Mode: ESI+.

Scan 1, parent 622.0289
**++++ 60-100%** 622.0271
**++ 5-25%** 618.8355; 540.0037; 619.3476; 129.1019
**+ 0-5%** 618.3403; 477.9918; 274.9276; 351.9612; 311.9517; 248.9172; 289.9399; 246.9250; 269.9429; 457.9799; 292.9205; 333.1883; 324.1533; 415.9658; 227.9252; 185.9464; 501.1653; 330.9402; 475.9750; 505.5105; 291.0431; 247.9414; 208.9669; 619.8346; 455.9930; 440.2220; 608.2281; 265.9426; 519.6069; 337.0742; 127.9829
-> Unknown. RT 3.3 min.

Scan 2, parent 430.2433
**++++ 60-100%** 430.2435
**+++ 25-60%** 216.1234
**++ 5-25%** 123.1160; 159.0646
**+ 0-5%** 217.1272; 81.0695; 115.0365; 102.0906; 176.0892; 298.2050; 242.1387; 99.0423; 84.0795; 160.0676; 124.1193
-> C21H36NO8+; most likely C21H35NO8 as [M+H]+. No structure assigned. Likely class: Carboxylic acids and derivatives. RT 3.4 min.
Ranked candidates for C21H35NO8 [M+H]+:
COC(=O)CCC(=O)OCCN1C(C)(C)CC(OC(=O)CCC(=O)OC)CC1(C)C (0.55)
other (0.45)
Peak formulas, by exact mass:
81.0695 C6H9+
102.0906 C5H12NO+
123.1160 C9H15+
159.0646 C7H11O4+
216.1234 C10H18NO4+
430.2435 C21H36NO8+ precursor

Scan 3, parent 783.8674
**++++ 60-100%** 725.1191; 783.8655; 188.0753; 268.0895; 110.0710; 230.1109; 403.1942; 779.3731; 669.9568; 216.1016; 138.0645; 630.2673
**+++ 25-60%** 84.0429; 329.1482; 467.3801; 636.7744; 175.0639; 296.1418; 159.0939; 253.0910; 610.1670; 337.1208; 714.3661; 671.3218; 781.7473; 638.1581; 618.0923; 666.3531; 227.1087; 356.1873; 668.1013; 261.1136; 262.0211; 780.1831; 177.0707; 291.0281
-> Not annotated. RT 3.6 min.

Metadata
Source: Homo sapiens
Acquired on: maXis 4G
Preparation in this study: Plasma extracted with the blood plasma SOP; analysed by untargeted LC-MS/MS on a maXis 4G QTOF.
Material: blood plasma
Clinical group: healthy
Study: Nobel twin study blood plasma
Tags: blood, serum, twins, NAFLD, Cirrhosis
